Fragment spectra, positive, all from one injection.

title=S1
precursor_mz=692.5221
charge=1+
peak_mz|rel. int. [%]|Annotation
551.504|100.00|C35H67O4+
552.507|9.91|
109.101|8.27|C8H13+
239.238|6.92|
95.085|5.05|C7H11+
81.070|4.39|C6H9+
557.838|4.24|
97.101|4.13|C7H13+
313.273|3.49|
85.101|3.42|
245.770|3.15|
END
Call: [M+H]+ of PE 32:0, C37H74NO8P (rule-based lipid annotation). Elutes at 13.8 min. CE 30.

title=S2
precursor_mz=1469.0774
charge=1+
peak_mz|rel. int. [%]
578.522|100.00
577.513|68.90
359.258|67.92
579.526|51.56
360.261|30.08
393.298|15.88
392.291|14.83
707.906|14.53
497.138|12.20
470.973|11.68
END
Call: No annotation. Elutes at 13.8 min. CE 30.

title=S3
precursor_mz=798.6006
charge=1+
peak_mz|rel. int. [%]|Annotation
184.073|100.00|C5H15NO4P+
86.096|2.57|
END
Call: Ion formula probably C45H85NO8P+. Elutes at 13.7 min. CE 30.

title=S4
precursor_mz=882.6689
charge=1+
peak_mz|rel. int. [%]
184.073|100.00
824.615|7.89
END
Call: Unknown. Elutes at 13.8 min. CE 30.

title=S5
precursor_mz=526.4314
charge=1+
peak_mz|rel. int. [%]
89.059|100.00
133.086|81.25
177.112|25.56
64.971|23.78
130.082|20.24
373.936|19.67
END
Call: C27H60NO8+; most likely C27H56O8 as [M+NH4]+. No structure assigned. Class: Organooxygen compounds. (p = 0.93). Elutes at 13.8 min. CE 30.
Chance of each structure for C27H56O8 [M+NH4]+: CCCCCCCCCCCCCOCCOCCOCCOCCOCCOCCOCCO: 0.19; CCCCCCCCCCCC(C)OCCOCCOCCOCCOCCOCCOCCO (in silico): 0.10; not listed: 0.71

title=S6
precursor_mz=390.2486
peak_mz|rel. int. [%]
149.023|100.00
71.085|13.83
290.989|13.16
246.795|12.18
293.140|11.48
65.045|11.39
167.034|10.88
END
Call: No annotation. Elutes at 13.7 min. CE 30.

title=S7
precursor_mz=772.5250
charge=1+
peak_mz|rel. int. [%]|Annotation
184.073|100.00|
603.534|42.82|C39H71O4+
729.483|17.60|C41H71NaO7P+
631.508|13.20|C39H70NO3P+•
164.008|12.01|C2H8NNaO4P+
185.076|11.60|
120.966|11.52|
170.058|11.21|
95.085|5.89|C7H11+
461.209|4.41|
97.101|4.03|C7H13+
109.101|3.95|
121.102|3.89|
604.535|3.71|
145.998|3.40|
307.301|3.16|
81.070|3.03|
135.118|3.00|
265.252|2.66|
186.079|2.57|
146.982|2.44|
83.086|2.33|
730.488|2.16|
END
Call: Ion formula C43H76NNaO7P+; adduct and structure open. Another ion of the same compound would help confirm this. (p = 0.98). Elutes at 13.9 min. CE 30.

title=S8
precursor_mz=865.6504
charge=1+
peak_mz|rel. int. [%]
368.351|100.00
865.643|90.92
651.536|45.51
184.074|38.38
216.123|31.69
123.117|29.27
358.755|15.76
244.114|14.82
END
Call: No confident match or formula. Elutes at 13.8 min. CE 30.

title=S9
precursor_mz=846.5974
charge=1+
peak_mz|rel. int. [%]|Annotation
184.073|100.00|
663.528|41.02|
146.982|38.70|C2H5NaO4P+
185.077|21.88|
846.593|13.20|precursor
641.546|12.30|C40H74NaO4+
787.531|12.19|
434.904|8.50|
192.914|7.38|
623.912|7.29|
97.910|6.92|
527.671|6.92|
END
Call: Ion formula C47H86NNaO8P+; adduct and structure open. (p = 0.96). Elutes at 13.9 min. CE 30.

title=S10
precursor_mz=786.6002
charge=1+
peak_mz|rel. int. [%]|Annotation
184.073|100.00|C5H15NO4P+
86.096|2.42|
END
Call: Ion formula C44H85NO8P+; adduct and structure open. (p = 1.00). Elutes at 13.8 min. CE 30.

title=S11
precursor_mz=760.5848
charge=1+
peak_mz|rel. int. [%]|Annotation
184.073|100.00|C5H15NO4P+
86.096|2.43|
185.077|2.06|
END
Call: Fragments are those of a phosphatidylcholine. Mass fits PC 34:1, C42H82NO8P, as [M+H]+. Elutes at 13.8 min. CE 30.

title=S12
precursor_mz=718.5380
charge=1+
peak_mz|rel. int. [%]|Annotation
577.519|100.00|C37H69O4+
578.523|12.78|
95.085|10.42|C7H11+
109.101|6.49|C8H13+
81.070|5.55|C6H9+
83.085|5.31|C6H11+
265.252|4.82|C18H33O+
97.101|4.62|C7H13+
123.117|3.99|
239.236|3.93|
85.101|3.04|
111.117|2.71|
135.117|2.67|
END
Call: phosphatidylethanolamine; PE 34:1; C39H76NO8P; [M+H]+. Sum composition; the individual chains are not resolved. Elutes at 13.8 min. CE 30.

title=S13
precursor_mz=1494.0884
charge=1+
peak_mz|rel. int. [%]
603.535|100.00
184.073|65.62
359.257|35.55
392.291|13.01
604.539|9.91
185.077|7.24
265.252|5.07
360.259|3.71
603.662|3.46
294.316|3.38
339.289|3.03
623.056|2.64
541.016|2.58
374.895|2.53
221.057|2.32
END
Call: Unknown. Elutes at 13.9 min. CE 30.

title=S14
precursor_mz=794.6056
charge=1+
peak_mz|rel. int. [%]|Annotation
184.073|100.00|C5H15NO4P+
86.096|4.13|C5H12N+
653.560|3.10|
END
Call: Lipid: PC O-38:5 (C46H84NO7P, [M+H]+). Elutes at 13.7 min. CE 30.

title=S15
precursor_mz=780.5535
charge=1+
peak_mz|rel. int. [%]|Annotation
639.534|100.00|C42H71O4+
355.320|62.50|C22H43O3+
131.086|12.99|C10H11+
95.085|12.63|C7H11+
328.261|9.63|
109.101|9.12|C8H13+
105.070|9.00|C8H9+
640.541|8.35|C38H75NO4P+
119.086|7.89|C9H11+
117.069|7.20|C9H9+
107.085|6.77|C8H11+
159.117|6.41|C12H15+
201.164|6.39|C15H21+
91.054|6.26|C7H7+
93.070|6.02|C7H9+
85.101|5.95|C6H13+
121.100|4.84|C9H13+
155.013|4.70|
569.454|4.33|
360.301|4.10|
111.116|3.62|
703.406|3.60|
END
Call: Fragments are those of a phosphatidylethanolamine. Mass fits PE 39:5, C44H78NO8P, as [M+H]+. Only the total of carbons and double bonds is known. Elutes at 13.8 min. CE 30.

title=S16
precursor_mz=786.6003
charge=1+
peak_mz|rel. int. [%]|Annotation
184.073|100.00|C5H15NO4P+
86.096|2.83|
END
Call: Ion formula C44H85NO8P+; adduct and structure open. (p = 1.00). Elutes at 13.9 min. CE 30.

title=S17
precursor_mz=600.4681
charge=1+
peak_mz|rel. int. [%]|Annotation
89.060|100.00|C4H9O2+
133.086|57.47|C6H13O3+
454.462|30.93|
173.935|30.35|
100.952|25.20|
END
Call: [M+NH4]+ of C30H62O10: Polidocanol, CCCCCCCCCCCCOCCOCCOCCOCCOCCOCCOCCOCCOCCO, or an isomer much like it. (p = 0.95). Elutes at 13.8 min. CE 30.
Chance of each structure for C30H62O10 [M+NH4]+: Polidocanol, CCCCCCCCCCCCOCCOCCOCCOCCOCCOCCOCCOCCOCCO: 0.49; CCCCCCOCCOCCOCCOCCOCCOCCOCCOCCOCCOCCCCCC: 0.12; CCCCCCCOCCOCCOCCOCCOCCOCCOCCOCCOCCOCCCCC: 0.10; CCCCCCCCOCCOCCOCCOCCOCCOCCOCCOCCOCCOCCCC: 0.03; not listed: 0.26

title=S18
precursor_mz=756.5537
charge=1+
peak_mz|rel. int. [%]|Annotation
615.534|100.00|C40H71O4+
184.073|37.11|C5H15NO4P+
616.535|10.13|
95.085|9.58|C7H11+
109.101|9.01|C8H13+
81.070|7.28|C6H9+
97.101|4.49|C7H13+
135.117|4.17|C10H15+
83.086|4.12|C6H11+
123.117|4.01|C9H15+
121.101|3.65|
93.070|2.95|
163.149|2.75|
279.270|2.35|
137.133|2.27|
263.237|2.10|
111.116|2.06|
END
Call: Ion formula C42H79NO8P+; adduct and structure open. (p = 1.00). Elutes at 13.7 min. CE 30.

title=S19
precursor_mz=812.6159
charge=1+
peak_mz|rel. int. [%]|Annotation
184.073|100.00|C5H15NO4P+
86.096|3.12|
END
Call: Lipid PC 38:3 (C46H86NO8P, [M+H]+); chains and positions are not fixed. (p = 0.96). Elutes at 13.8 min. CE 30.

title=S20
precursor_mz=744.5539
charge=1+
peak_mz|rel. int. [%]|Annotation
605.541|100.00|
184.073|71.34|C5H15NO4P+
604.538|28.32|
95.085|13.46|C7H11+
603.530|9.78|
266.257|7.49|
109.101|7.19|C8H13+
81.070|6.56|C6H9+
83.086|5.65|C6H11+
185.077|5.60|
135.117|5.44|C10H15+
265.253|5.11|C18H33O+
149.133|5.02|C11H17+
97.101|4.98|C7H13+
121.101|4.27|C9H13+
340.295|3.96|
309.297|3.89|
111.117|3.75|
98.105|3.31|
123.117|3.15|
96.089|3.13|
84.089|3.10|
85.101|2.92|
110.104|2.55|
577.521|2.50|
606.549|2.44|
339.290|2.36|
216.870|2.26|
END
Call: Ion formula C41H79NO8P+; adduct and structure open. Class: Glycerophospholipids. (p = 0.97). Elutes at 13.9 min. CE 30.

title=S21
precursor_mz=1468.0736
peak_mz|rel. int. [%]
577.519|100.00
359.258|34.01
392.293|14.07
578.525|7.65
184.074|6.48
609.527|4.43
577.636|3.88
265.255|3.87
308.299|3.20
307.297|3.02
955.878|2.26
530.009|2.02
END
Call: Not annotated. Elutes at 13.8 min. CE 30.

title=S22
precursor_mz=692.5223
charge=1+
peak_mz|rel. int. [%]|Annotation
551.503|100.00|C35H67O4+
239.237|8.98|
95.085|8.45|C7H11+
552.509|8.20|
85.101|6.04|C6H13+
109.100|5.00|C8H13+
81.070|3.88|
83.086|3.80|
END
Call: [M+H]+ of PE 32:0, C37H74NO8P (rule-based lipid annotation). Elutes at 13.9 min. CE 30.

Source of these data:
Organism: Caenorhabditis elegans
Mass spectrometer: Thermo Orbitrap ID-X Tribrid
Sample: method: positive mode lipidomics, C18; genotype: wild type; time: day 1 adult; medium: NGM plates with OP50, 51 mM NaCl; material: whole worms (day 1 adults); chromatography: Reversed phase; Thermo Accucore Vanquish C18+ UHPLC (100 x 2.1mm, 1.5um)
Project: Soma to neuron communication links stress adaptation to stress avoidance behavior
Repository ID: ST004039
